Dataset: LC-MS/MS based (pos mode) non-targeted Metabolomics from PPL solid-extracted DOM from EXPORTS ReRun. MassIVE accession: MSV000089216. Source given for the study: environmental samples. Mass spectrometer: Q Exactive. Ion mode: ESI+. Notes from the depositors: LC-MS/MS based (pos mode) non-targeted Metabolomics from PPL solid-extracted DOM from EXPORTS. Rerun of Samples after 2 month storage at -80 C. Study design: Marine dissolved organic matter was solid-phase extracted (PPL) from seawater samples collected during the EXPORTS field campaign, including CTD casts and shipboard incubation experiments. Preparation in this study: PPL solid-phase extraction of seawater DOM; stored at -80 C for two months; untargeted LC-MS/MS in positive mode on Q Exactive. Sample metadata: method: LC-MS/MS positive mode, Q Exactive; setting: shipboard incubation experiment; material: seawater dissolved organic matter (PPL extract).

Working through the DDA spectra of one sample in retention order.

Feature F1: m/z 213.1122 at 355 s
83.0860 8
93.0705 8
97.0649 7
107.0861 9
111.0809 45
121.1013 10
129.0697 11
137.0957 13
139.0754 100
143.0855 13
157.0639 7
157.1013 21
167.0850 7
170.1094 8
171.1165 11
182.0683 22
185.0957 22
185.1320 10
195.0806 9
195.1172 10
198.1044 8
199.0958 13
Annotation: Ion formula C11H17O4+; adduct and structure open. Estimated probability 0.95.
Fragment ions: m/z 83.0860 C6H11+; m/z 93.0705 C7H9+; m/z 97.0649 C6H9O+; m/z 107.0861 C8H11+; m/z 111.0809 C7H11O+; m/z 121.1013 C9H13+ (loss of C2H4O4); m/z 129.0697 C10H9+ (loss of CH8O4); m/z 137.0957 C9H13O+ (loss of C2H4O3); m/z 139.0754 C8H11O2+ (loss of C3H6O2)

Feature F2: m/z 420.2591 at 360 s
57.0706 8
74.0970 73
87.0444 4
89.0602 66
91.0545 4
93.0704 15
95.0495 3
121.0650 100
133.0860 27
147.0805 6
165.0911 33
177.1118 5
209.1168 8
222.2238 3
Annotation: Ion formula C20H38NO8+; adduct and structure open. Likely class: Phenol ethers. Estimated probability 0.99.
Fragment ions: m/z 57.0706 C4H9+; m/z 89.0602 C4H9O2+; m/z 91.0545 C7H7+; m/z 93.0704 C7H9+; m/z 121.0650 C8H9O+; m/z 133.0860 C6H13O3+; m/z 147.0805 C10H11O+; m/z 165.0911 C10H13O2+; m/z 177.1118 C8H17O4+; m/z 209.1168 C12H17O3+

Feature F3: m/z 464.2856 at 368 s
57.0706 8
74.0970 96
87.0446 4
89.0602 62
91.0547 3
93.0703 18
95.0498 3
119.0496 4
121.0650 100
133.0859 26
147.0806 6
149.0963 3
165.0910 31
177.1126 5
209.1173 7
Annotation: Ion formula C22H42NO9+; adduct and structure open. Estimated probability 0.92.
Fragment ions: m/z 57.0706 C4H9+; m/z 87.0446 C4H7O2+; m/z 89.0602 C4H9O2+; m/z 93.0703 C7H9+; m/z 121.0650 C8H9O+; m/z 133.0859 C6H13O3+; m/z 147.0806 C10H11O+; m/z 165.0910 C10H13O2+; m/z 177.1126 C8H17O4+; m/z 209.1173 C12H17O3+

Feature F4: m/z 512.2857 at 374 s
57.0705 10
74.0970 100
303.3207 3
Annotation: Ion formula C26H42NO9+; adduct and structure open. Another ion of the same compound would help confirm this. Estimated probability 0.90.
Fragment ions: m/z 57.0705 C4H9+; m/z 74.0970 C4H12N+

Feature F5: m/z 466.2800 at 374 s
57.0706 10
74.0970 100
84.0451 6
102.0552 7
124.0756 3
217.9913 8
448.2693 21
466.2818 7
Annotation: Tentative composition C25H40NO7+. Estimated probability 0.67.
Fragment ions: m/z 57.0706 C4H9+; m/z 74.0970 C4H12N+; m/z 84.0451 C4H6NO+; m/z 102.0552 C4H8NO2+; m/z 448.2693 C25H38NO6+ (loss of H2O); m/z 466.2818 C25H40NO7+ precursor

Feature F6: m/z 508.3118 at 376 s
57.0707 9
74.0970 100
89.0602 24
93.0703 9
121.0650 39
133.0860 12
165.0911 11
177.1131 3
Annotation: Ion formula C24H46NO10+; adduct and structure open. Likely class: Phenol ethers. Estimated probability 0.94.
Fragment ions: m/z 57.0707 C4H9+; m/z 89.0602 C4H9O2+; m/z 93.0703 C7H9+; m/z 121.0650 C8H9O+; m/z 133.0860 C6H13O3+; m/z 165.0911 C10H13O2+

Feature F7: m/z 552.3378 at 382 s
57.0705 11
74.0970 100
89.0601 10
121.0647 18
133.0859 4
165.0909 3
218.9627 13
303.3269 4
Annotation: Ion formula C26H50NO11+; adduct and structure open. Estimated probability 0.96.
Fragment ions: m/z 57.0705 C4H9+; m/z 89.0601 C4H9O2+; m/z 121.0647 C8H9O+; m/z 133.0859 C6H13O3+

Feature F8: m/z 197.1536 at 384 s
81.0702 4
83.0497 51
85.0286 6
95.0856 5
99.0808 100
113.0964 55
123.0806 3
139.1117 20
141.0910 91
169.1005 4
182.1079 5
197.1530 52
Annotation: Ion formula C12H21O2+; adduct and structure open. Estimated probability 0.99.
Fragment ions: m/z 81.0702 C6H9+; m/z 83.0497 C5H7O+; m/z 85.0286 C4H5O2+; m/z 95.0856 C7H11+; m/z 99.0808 C6H11O+ (loss of C6H10O); m/z 113.0964 C7H13O+ (loss of C5H8O); m/z 139.1117 C9H15O+ (loss of C3H6O); m/z 141.0910 C8H13O2+ (loss of C4H8); m/z 197.1530 C12H21O2+ precursor
